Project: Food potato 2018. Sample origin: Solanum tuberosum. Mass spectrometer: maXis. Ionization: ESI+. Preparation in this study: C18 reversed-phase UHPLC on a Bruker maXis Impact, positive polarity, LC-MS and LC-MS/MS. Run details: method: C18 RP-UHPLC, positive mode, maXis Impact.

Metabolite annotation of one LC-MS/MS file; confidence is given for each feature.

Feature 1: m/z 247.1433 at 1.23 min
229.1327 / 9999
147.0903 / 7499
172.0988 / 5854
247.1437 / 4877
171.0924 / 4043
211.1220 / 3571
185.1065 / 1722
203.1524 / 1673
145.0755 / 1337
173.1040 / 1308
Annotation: Ion formula C14H19N2O2+; adduct and structure open.
Assigned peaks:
- 145.0755 = C9H9N2+ (loss of C5H10O2)
- 171.0924 = C11H11N2+ (loss of C3H8O2)
- 185.1065 = C12H13N2+ (loss of C2H6O2)
- 203.1524 = C13H19N2+ (loss of CO2)
- 211.1220 = C14H15N2+ (loss of 2 H2O)
- 229.1327 = C14H17N2O+ (loss of H2O)
- 247.1437 = C14H19N2O2+ precursor

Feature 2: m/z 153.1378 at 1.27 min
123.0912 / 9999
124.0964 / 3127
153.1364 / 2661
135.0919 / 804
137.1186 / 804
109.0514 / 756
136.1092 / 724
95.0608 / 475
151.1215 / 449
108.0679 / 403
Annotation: Ion formula C9H17N2+; adduct and structure open. Class: Azoles.
Assigned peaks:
- 95.0608 = C5H7N2+ (loss of C4H10)
- 123.0912 = C7H11N2+ (loss of C2H6)
- 153.1364 = C9H17N2+ precursor

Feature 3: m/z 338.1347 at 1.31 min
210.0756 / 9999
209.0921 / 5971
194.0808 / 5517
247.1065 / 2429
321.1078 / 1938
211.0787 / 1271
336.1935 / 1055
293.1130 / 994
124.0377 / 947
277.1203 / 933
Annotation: Ion formula C15H20N3O6+; adduct and structure open. Class: Carboxylic acids and derivatives.
Assigned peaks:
- 124.0377 = C6H6NO2+
- 194.0808 = C10H12NO3+ (loss of C5H8N2O3)
- 209.0921 = C10H13N2O3+ (loss of C5H7NO3)
- 210.0756 = C10H12NO4+ (loss of C5H8N2O2)
- 247.1065 = C13H15N2O3+ (loss of C2H5NO3)
- 293.1130 = C14H17N2O5+ (loss of CH3NO)
- 321.1078 = C15H17N2O6+ (loss of NH3)

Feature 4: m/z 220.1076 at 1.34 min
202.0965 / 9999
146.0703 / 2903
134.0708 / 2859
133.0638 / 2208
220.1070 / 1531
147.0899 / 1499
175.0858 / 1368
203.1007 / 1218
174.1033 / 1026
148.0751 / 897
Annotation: Likely formula C11H13N3O2 ([M+H]+, ion C11H14N3O2+).
Assigned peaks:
- 133.0638 = C9H9O+ (loss of C2H5N3O)
- 134.0708 = C7H8N3+ (loss of C4H6O2)
- 146.0703 = C8H8N3+ (loss of C3H6O2)
- 174.1033 = C10H12N3+ (loss of CH2O2)
- 175.0858 = C10H11N2O+ (loss of CH3NO)
- 202.0965 = C11H12N3O+ (loss of H2O)
- 220.1070 = C11H14N3O2+ precursor

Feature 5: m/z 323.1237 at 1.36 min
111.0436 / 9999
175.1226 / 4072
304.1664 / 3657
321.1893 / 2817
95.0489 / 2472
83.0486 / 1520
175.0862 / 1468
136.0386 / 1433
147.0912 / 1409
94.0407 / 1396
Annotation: No annotation.

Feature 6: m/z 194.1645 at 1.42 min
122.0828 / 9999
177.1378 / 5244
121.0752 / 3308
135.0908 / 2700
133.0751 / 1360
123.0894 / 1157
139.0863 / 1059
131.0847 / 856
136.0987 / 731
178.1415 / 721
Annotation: Likely formula C11H19N3 ([M+H]+, ion C11H20N3+).
Assigned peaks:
- 121.0752 = C7H9N2+ (loss of C4H11N)
- 177.1378 = C11H17N2+ (loss of NH3)

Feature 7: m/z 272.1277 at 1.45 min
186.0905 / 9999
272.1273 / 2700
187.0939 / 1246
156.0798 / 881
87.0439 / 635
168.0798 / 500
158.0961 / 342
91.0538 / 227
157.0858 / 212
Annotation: Ion formula C16H18NO3+; adduct and structure open.
Assigned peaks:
- 87.0439 = C4H7O2+ (loss of C12H11NO)
- 156.0798 = C11H10N+ (loss of C5H8O3)
- 168.0798 = C12H10N+ (loss of C4H8O3)
- 186.0905 = C12H12NO+ (loss of C4H6O2)
- 272.1273 = C16H18NO3+ precursor

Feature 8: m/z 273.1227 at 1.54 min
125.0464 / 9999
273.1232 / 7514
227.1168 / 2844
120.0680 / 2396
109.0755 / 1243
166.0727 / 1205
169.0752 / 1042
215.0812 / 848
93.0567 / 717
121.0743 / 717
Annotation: Likely formula C15H16N2O3 ([M+H]+, ion C15H17N2O3+).
Assigned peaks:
- 109.0755 = C6H9N2+ (loss of C9H8O3)
- 169.0752 = C11H9N2+ (loss of C4H8O3)
- 215.0812 = C12H11N2O2+ (loss of C3H6O)
- 227.1168 = C14H15N2O+ (loss of CH2O2)
- 273.1232 = C15H17N2O3+ precursor

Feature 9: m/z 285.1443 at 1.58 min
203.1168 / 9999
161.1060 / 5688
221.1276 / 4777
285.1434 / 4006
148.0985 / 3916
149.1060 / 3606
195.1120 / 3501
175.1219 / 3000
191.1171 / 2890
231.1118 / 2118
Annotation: Likely formula C13H20N2O5 ([M+H]+, ion C13H21N2O5+).
Assigned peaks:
- 161.1060 = C10H13N2+ (loss of C3H8O5)
- 175.1219 = C11H15N2+ (loss of C2H6O5)
- 191.1171 = C11H15N2O+ (loss of C2H6O4)
- 195.1120 = C10H15N2O2+ (loss of C3H6O3)
- 203.1168 = C12H15N2O+ (loss of CH6O4)
- 221.1276 = C12H17N2O2+ (loss of CH2O2 + H2O)
- 231.1118 = C13H15N2O2+ (loss of 3 H2O)
- 285.1434 = C13H21N2O5+ precursor

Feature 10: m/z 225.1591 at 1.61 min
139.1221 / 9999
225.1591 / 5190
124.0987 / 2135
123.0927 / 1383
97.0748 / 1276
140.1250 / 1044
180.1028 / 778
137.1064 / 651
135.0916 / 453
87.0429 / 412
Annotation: Likely formula C12H20N2O2 ([M+H]+, ion C12H21N2O2+).
Assigned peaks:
- 87.0429 = C4H7O2+ (loss of C8H14N2)
- 97.0748 = C5H9N2+ (loss of C7H12O2)
- 137.1064 = C8H13N2+ (loss of C4H8O2)
- 139.1221 = C8H15N2+ (loss of C4H6O2)
- 225.1591 = C12H21N2O2+ precursor

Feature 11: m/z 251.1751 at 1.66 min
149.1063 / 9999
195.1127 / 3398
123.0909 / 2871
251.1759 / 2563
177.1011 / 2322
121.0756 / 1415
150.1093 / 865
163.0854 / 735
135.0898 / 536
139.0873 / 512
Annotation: Ion formula C14H23N2O2+; adduct and structure open.
Assigned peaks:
- 121.0756 = C7H9N2+ (loss of C7H14O2)
- 123.0909 = C7H11N2+ (loss of C7H12O2)
- 139.0873 = C7H11N2O+ (loss of C7H12O)
- 163.0854 = C9H11N2O+ (loss of C5H12O)
- 177.1011 = C10H13N2O+ (loss of C4H10O)
- 195.1127 = C10H15N2O2+ (loss of C4H8)
- 251.1759 = C14H23N2O2+ precursor

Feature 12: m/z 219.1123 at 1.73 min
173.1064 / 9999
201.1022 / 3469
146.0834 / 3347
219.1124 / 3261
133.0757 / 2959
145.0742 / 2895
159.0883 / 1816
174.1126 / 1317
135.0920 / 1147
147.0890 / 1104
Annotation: Likely formula C12H14N2O2 ([M+H]+, ion C12H15N2O2+).
Assigned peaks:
- 133.0757 = C8H9N2+ (loss of C4H6O2)
- 145.0742 = C9H9N2+ (loss of C3H6O2)
- 173.1064 = C11H13N2+ (loss of CH2O2)
- 201.1022 = C12H13N2O+ (loss of H2O)
- 219.1124 = C12H15N2O2+ precursor
Ranked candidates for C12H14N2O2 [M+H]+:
- 4-(1-methylbenzimidazol-2-yl)butanoic acid, Cn1c(CCCC(=O)O)nc2ccccc21 0.29
- 2-hydroxy-2-methyl-3-(1-methylbenzimidazol-2-yl)propanal, Cn1c(CC(C)(O)C=O)nc2ccccc21 0.05
- not listed 0.66

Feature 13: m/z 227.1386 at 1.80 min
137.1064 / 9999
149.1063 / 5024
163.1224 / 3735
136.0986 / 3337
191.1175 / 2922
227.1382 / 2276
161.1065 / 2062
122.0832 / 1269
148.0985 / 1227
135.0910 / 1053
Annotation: Likely formula C11H18N2O3 ([M+H]+, ion C11H19N2O3+). Class: Diazines.
Assigned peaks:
- 137.1064 = C8H13N2+ (loss of C3H6O3)
- 161.1065 = C10H13N2+ (loss of CH6O3)
- 163.1224 = C10H15N2+ (loss of CH2O2 + H2O)
- 191.1175 = C11H15N2O+ (loss of 2 H2O)
- 227.1382 = C11H19N2O3+ precursor

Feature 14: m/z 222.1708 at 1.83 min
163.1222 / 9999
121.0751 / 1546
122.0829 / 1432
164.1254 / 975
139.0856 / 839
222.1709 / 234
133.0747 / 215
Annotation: Likely formula C11H19N5 ([M+H]+, ion C11H20N5+). Class: Diazines.
Assigned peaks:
- 121.0751 = C7H9N2+ (loss of C4H11N3)
- 163.1222 = C10H15N2+ (loss of CH5N3)
- 222.1709 = C11H20N5+ precursor

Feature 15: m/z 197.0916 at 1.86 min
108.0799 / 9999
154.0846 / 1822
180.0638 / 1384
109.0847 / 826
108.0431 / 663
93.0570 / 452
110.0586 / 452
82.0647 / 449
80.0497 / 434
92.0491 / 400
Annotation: Likely formula C9H12N2O3 ([M+H]+, ion C9H13N2O3+).
Assigned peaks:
- 80.0497 = C5H6N+ (loss of C4H7NO3)
- 82.0647 = C5H8N+ (loss of C4H5NO3)
- 92.0491 = C6H6N+ (loss of C3H7NO3)
- 108.0431 = C6H6NO+ (loss of C3H7NO2)
- 108.0799 = C7H10N+ (loss of C2H3NO3)
- 110.0586 = C6H8NO+ (loss of C3H5NO2)
- 154.0846 = C8H12NO2+ (loss of HNCO)
- 180.0638 = C9H10NO3+ (loss of NH3)

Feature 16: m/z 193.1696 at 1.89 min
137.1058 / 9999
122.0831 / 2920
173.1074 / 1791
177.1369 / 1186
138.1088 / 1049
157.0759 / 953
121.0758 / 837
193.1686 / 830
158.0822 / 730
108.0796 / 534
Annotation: Ion formula C12H21N2+; adduct and structure open.
Assigned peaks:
- 108.0796 = C7H10N+ (loss of C5H11N)
- 121.0758 = C7H9N2+ (loss of C5H12)
- 137.1058 = C8H13N2+ (loss of C4H8)
- 177.1369 = C11H17N2+ (loss of CH4)
- 193.1686 = C12H21N2+ precursor

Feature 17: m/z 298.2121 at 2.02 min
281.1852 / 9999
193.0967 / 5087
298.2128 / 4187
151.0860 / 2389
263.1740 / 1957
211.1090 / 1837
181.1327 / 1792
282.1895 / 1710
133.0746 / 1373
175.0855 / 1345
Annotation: Ion formula C15H28N3O3+; adduct and structure open.
Assigned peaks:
- 133.0746 = C8H9N2+ (loss of C7H19NO3)
- 151.0860 = C8H11N2O+ (loss of C7H17NO2)
- 181.1327 = C10H17N2O+ (loss of C5H11NO2)
- 263.1740 = C15H23N2O2+ (loss of H2O + NH3)
- 281.1852 = C15H25N2O3+ (loss of NH3)
- 298.2128 = C15H28N3O3+ precursor

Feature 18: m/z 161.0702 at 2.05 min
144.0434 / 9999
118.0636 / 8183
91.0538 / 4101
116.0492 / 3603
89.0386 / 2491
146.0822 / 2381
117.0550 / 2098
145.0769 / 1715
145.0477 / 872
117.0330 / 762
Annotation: Likely formula C9H8N2O ([M+H]+, ion C9H9N2O+).
Assigned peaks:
- 89.0386 = C7H5+ (loss of C2H4N2O)
- 91.0538 = C7H7+ (loss of C2H2N2O)
- 116.0492 = C8H6N+ (loss of CH3NO)
- 117.0330 = C8H5O+ (loss of CH4N2)
- 118.0636 = C8H8N+ (loss of HNCO)
- 144.0434 = C9H6NO+ (loss of NH3)
Ranked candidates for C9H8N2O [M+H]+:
- 1H-indole-5-carboxamide, NC(=O)c1ccc2[nH]ccc2c1 0.35
- 1H-indole-3-carboxamide, NC(=O)c1c[nH]c2ccccc12 0.14
- 1H-indole-4-carboxamide, NC(=O)c1cccc2[nH]ccc12 0.04
- not listed 0.47

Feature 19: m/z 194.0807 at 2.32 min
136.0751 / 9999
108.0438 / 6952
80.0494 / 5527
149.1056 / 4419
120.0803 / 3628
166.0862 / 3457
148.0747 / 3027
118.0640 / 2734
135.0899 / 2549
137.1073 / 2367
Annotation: Ion formula C10H12NO3+; adduct and structure open.
Assigned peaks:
- 80.0494 = C5H6N+ (loss of C5H6O3)
- 108.0438 = C6H6NO+ (loss of C4H6O2)
- 118.0640 = C8H8N+ (loss of C2H4O3)
- 120.0803 = C8H10N+ (loss of C2H2O3)
- 136.0751 = C8H10NO+ (loss of C2H2O2)
- 148.0747 = C9H10NO+ (loss of CH2O2)
- 166.0862 = C9H12NO2+ (loss of CO)

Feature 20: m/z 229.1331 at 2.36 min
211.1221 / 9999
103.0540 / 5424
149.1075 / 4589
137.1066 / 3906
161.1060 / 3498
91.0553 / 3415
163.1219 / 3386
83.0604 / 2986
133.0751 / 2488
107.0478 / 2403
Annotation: Likely formula C14H16N2O ([M+H]+, ion C14H17N2O+).
Assigned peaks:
- 83.0604 = C4H7N2+ (loss of C10H10O)
- 91.0553 = C7H7+ (loss of C7H10N2O)
- 103.0540 = C8H7+ (loss of C6H10N2O)
- 107.0478 = C7H7O+ (loss of C7H10N2)
- 133.0751 = C8H9N2+ (loss of C6H8O)
- 137.1066 = C8H13N2+ (loss of C6H4O)
- 161.1060 = C10H13N2+ (loss of C4H4O)
- 163.1219 = C10H15N2+ (loss of C4H2O)
- 211.1221 = C14H15N2+ (loss of H2O)

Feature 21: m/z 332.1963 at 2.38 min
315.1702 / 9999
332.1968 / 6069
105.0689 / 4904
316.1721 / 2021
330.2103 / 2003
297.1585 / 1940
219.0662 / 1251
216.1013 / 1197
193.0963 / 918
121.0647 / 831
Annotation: Ion formula C18H26N3O3+; adduct and structure open.
Assigned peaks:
- 105.0689 = C8H9+
- 121.0647 = C8H9O+
- 193.0963 = C10H13N2O2+ (loss of C8H13NO)
- 216.1013 = C13H14NO2+ (loss of C5H12N2O)
- 297.1585 = C18H21N2O2+ (loss of H2O + NH3)
- 315.1702 = C18H23N2O3+ (loss of NH3)
- 332.1968 = C18H26N3O3+ precursor

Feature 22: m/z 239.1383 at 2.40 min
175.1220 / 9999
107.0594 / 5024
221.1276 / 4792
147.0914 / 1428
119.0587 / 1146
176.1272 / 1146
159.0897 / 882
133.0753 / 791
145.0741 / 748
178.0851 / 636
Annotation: Likely formula C12H18N2O3 ([M+H]+, ion C12H19N2O3+).
Assigned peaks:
- 107.0594 = C6H7N2+ (loss of C6H12O3)
- 119.0587 = C7H7N2+ (loss of C5H12O3)
- 133.0753 = C8H9N2+ (loss of C4H10O3)
- 145.0741 = C9H9N2+ (loss of C3H10O3)
- 159.0897 = C10H11N2+ (loss of C2H8O3)
- 175.1220 = C11H15N2+ (loss of CH2O2 + H2O)
- 178.0851 = C10H12NO2+ (loss of C2H7NO)
- 221.1276 = C12H17N2O2+ (loss of H2O)

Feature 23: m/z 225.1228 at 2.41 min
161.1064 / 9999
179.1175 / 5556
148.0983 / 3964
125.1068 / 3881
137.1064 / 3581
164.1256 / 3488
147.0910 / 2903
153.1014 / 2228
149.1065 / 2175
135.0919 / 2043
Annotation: Likely formula C11H16N2O3 ([M+H]+, ion C11H17N2O3+).
Assigned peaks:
- 125.1068 = C7H13N2+ (loss of C4H4O3)
- 137.1064 = C8H13N2+ (loss of C3H4O3)
- 153.1014 = C8H13N2O+ (loss of C3H4O2)
- 161.1064 = C10H13N2+ (loss of CH2O2 + H2O)
- 179.1175 = C10H15N2O+ (loss of CH2O2)

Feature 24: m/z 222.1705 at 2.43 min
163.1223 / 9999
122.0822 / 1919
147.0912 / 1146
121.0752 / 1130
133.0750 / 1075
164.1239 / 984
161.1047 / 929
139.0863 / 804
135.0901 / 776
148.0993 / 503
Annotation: Likely formula C11H19N5 ([M+H]+, ion C11H20N5+).
Assigned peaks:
- 121.0752 = C7H9N2+ (loss of C4H11N3)
- 133.0750 = C8H9N2+ (loss of C3H11N3)
- 163.1223 = C10H15N2+ (loss of CH5N3)

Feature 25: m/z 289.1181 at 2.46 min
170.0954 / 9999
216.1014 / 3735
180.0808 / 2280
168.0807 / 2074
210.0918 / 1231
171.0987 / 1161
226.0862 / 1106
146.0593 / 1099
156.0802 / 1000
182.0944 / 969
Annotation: Likely formula C15H16N2O4 ([M+H]+, ion C15H17N2O4+).
Assigned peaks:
- 146.0593 = C9H8NO+ (loss of C6H9NO3)
- 156.0802 = C11H10N+ (loss of C4H7NO4)
- 168.0807 = C12H10N+ (loss of C3H7NO4)
- 170.0954 = C12H12N+ (loss of C3H5NO4)
- 180.0808 = C13H10N+ (loss of C2H7NO4)
- 182.0944 = C13H12N+ (loss of C2H5NO4)
- 210.0918 = C14H12NO+ (loss of CH5NO3)
- 216.1014 = C13H14NO2+ (loss of C2H3NO2)
- 226.0862 = C14H12NO2+ (loss of CH5NO2)
Ranked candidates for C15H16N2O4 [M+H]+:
- O=C(O)CCC1NC(C(=O)O)Cc2c1[nH]c1ccccc21 0.49
- O=C(O)CCC1(C(=O)O)NCCc2c1[nH]c1ccccc21 0.09
- not listed 0.42

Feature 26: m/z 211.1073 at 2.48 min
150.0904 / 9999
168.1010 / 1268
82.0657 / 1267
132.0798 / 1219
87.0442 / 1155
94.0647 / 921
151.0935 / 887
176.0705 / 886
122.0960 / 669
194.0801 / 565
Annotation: Ion formula C10H15N2O3+; adduct and structure open.
Assigned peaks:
- 82.0657 = C5H8N+ (loss of C5H7NO3)
- 87.0442 = C4H7O2+ (loss of C6H8N2O)
- 94.0647 = C6H8N+ (loss of C4H7NO3)
- 122.0960 = C8H12N+ (loss of C2H3NO3)
- 132.0798 = C9H10N+ (loss of CH5NO3)
- 150.0904 = C9H12NO+ (loss of CH3NO2)
- 168.1010 = C9H14NO2+ (loss of HNCO)
- 176.0705 = C10H10NO2+ (loss of H2O + NH3)
- 194.0801 = C10H12NO3+ (loss of NH3)

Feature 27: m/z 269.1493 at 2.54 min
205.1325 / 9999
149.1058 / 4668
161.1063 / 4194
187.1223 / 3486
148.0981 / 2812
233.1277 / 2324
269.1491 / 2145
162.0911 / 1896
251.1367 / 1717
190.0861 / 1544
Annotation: Likely formula C13H20N2O4 ([M+H]+, ion C13H21N2O4+).
Assigned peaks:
- 161.1063 = C10H13N2+ (loss of C3H8O4)
- 162.0911 = C10H12NO+ (loss of C3H9NO3)
- 187.1223 = C12H15N2+ (loss of CH6O4)
- 190.0861 = C11H12NO2+ (loss of C2H9NO2)
- 205.1325 = C12H17N2O+ (loss of CH2O2 + H2O)
- 233.1277 = C13H17N2O2+ (loss of 2 H2O)
- 251.1367 = C13H19N2O3+ (loss of H2O)
- 269.1491 = C13H21N2O4+ precursor

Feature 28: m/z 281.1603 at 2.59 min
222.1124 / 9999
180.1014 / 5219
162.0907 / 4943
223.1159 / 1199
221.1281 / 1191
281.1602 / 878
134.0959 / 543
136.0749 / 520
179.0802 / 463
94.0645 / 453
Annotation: Best formula C13H20N4O3 as [M+H]+; not identified further.
Assigned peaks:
- 94.0645 = C6H8N+ (loss of C7H13N3O3)
- 134.0959 = C9H12N+ (loss of C4H9N3O3)
- 136.0749 = C8H10NO+ (loss of C5H11N3O2)
- 162.0907 = C10H12NO+ (loss of C3H9N3O2)
- 179.0802 = C9H11N2O2+ (loss of C4H10N2O)
- 180.1014 = C10H14NO2+ (loss of C3H7N3O)
- 221.1281 = C12H17N2O2+ (loss of CH4N2O)
- 222.1124 = C12H16NO3+ (loss of CH5N3)
- 281.1602 = C13H21N4O3+ precursor

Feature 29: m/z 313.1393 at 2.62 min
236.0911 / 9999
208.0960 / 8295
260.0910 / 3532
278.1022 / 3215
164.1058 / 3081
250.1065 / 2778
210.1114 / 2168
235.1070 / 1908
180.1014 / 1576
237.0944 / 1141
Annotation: Ion formula C14H21N2O6+; adduct and structure open.
Assigned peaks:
- 164.1058 = C10H14NO+ (loss of C4H7NO5)
- 180.1014 = C10H14NO2+ (loss of C4H7NO4)
- 208.0960 = C11H14NO3+ (loss of C3H7NO3)
- 210.1114 = C11H16NO3+ (loss of C3H5NO3)
- 235.1070 = C12H15N2O3+ (loss of C2H6O3)
- 236.0911 = C12H14NO4+ (loss of C2H7NO2)
- 250.1065 = C13H16NO4+ (loss of CH5NO2)
- 260.0910 = C14H14NO4+ (loss of 2 H2O + NH3)
- 278.1022 = C14H16NO5+ (loss of H2O + NH3)

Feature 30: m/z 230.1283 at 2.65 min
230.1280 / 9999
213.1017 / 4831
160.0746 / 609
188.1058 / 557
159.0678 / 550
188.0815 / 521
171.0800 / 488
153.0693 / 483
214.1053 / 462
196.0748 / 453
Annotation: Ion formula C13H16N3O+; adduct and structure open.
Assigned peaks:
- 153.0693 = C12H9+ (loss of CH7N3O)
- 160.0746 = C10H10NO+ (loss of C3H6N2)
- 171.0800 = C12H11O+ (loss of CH5N3)
- 188.0815 = C10H10N3O+ (loss of C3H6)
- 188.1058 = C12H14NO+ (loss of CH2N2)
- 213.1017 = C13H13N2O+ (loss of NH3)
- 230.1280 = C13H16N3O+ precursor

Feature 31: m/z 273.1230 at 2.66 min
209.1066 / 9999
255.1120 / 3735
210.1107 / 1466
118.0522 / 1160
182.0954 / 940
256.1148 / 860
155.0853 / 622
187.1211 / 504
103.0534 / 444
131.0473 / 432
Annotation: Likely formula C15H16N2O3 ([M+H]+, ion C15H17N2O3+). Class: Carboxylic acids and derivatives.
Assigned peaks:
- 103.0534 = C8H7+ (loss of C7H10N2O3)
- 131.0473 = C9H7O+ (loss of C6H10N2O2)
- 155.0853 = C12H11+ (loss of C3H6N2O3)
- 182.0954 = C13H12N+ (loss of C2H5NO3)
- 187.1211 = C12H15N2+ (loss of C3H2O3)
- 209.1066 = C14H13N2+ (loss of CH2O2 + H2O)
- 255.1120 = C15H15N2O2+ (loss of H2O)

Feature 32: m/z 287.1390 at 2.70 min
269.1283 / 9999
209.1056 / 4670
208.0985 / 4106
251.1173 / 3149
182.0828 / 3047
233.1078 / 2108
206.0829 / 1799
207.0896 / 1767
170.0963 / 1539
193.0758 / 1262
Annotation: Ion formula C16H19N2O3+; adduct and structure open. Class: Harmala alkaloids.
Assigned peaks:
- 170.0963 = C12H12N+ (loss of C4H7NO3)
- 193.0758 = C13H9N2+ (loss of C3H10O3)
- 207.0896 = C14H11N2+ (loss of C2H8O3)
- 209.1056 = C14H13N2+ (loss of C2H6O3)
- 233.1078 = C16H13N2+ (loss of 3 H2O)
- 251.1173 = C16H15N2O+ (loss of 2 H2O)
- 269.1283 = C16H17N2O2+ (loss of H2O)

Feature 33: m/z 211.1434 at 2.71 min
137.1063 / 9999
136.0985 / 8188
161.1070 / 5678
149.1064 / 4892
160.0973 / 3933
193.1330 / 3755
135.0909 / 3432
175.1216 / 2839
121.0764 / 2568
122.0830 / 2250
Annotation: Likely formula C11H18N2O2 ([M+H]+, ion C11H19N2O2+).
Assigned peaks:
- 121.0764 = C7H9N2+ (loss of C4H10O2)
- 137.1063 = C8H13N2+ (loss of C3H6O2)
- 161.1070 = C10H13N2+ (loss of CH6O2)
- 175.1216 = C11H15N2+ (loss of 2 H2O)
- 193.1330 = C11H17N2O+ (loss of H2O)

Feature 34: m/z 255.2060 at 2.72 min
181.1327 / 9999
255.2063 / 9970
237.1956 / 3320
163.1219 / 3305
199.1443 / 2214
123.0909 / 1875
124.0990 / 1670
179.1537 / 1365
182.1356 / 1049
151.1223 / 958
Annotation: Ion formula C14H27N2O2+; adduct and structure open.
Assigned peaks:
- 123.0909 = C7H11N2+ (loss of C7H16O2)
- 151.1223 = C9H15N2+ (loss of C5H12O2)
- 179.1537 = C11H19N2+ (loss of C3H8O2)
- 181.1327 = C10H17N2O+ (loss of C4H10O)
- 199.1443 = C10H19N2O2+ (loss of C4H8)
- 237.1956 = C14H25N2O+ (loss of H2O)
- 255.2063 = C14H27N2O2+ precursor

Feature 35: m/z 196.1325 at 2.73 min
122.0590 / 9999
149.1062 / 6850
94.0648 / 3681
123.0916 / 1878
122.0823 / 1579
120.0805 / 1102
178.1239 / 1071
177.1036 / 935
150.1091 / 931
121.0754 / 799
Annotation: Ion formula C11H18NO2+; adduct and structure open.
Assigned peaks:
- 94.0648 = C6H8N+ (loss of C5H10O2)
- 120.0805 = C8H10N+ (loss of C3H8O2)
- 122.0590 = C7H8NO+ (loss of C4H10O)

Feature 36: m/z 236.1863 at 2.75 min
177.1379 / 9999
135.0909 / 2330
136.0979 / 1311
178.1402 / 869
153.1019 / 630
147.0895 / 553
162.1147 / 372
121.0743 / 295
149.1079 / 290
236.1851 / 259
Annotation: Likely formula C12H21N5 ([M+H]+, ion C12H22N5+).
Assigned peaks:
- 177.1379 = C11H17N2+ (loss of CH5N3)
- 236.1851 = C12H22N5+ precursor

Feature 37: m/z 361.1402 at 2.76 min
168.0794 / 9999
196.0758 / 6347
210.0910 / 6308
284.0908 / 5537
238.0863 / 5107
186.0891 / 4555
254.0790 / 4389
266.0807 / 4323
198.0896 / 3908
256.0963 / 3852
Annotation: Likely formula C18H20N2O6 ([M+H]+, ion C18H21N2O6+).
Assigned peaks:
- 168.0794 = C12H10N+ (loss of C6H11NO6)
- 186.0891 = C12H12NO+ (loss of C6H9NO5)
- 196.0758 = C13H10NO+ (loss of C5H11NO5)
- 198.0896 = C13H12NO+ (loss of C5H9NO5)
- 210.0910 = C14H12NO+ (loss of C4H9NO5)
- 238.0863 = C15H12NO2+ (loss of C3H9NO4)
- 254.0790 = C15H12NO3+ (loss of C3H9NO3)
- 256.0963 = C15H14NO3+ (loss of C3H7NO3)
- 266.0807 = C16H12NO3+ (loss of C2H9NO3)
- 284.0908 = C16H14NO4+ (loss of C2H7NO2)

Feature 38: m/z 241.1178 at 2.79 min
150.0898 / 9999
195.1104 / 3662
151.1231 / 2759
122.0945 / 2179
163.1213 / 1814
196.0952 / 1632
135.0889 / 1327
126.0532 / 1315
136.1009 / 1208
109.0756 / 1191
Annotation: Ion formula C11H17N2O4+; adduct and structure open. Class: Carboxylic acids and derivatives.
Assigned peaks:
- 109.0756 = C6H9N2+ (loss of C5H8O4)
- 122.0945 = C8H12N+ (loss of C3H5NO4)
- 126.0532 = C6H8NO2+ (loss of C5H9NO2)
- 150.0898 = C9H12NO+ (loss of C2H5NO3)
- 151.1231 = C9H15N2+ (loss of C2H2O4)
- 163.1213 = C10H15N2+ (loss of CH2O4)
- 195.1104 = C10H15N2O2+ (loss of CH2O2)
- 196.0952 = C10H14NO3+ (loss of CH3NO)
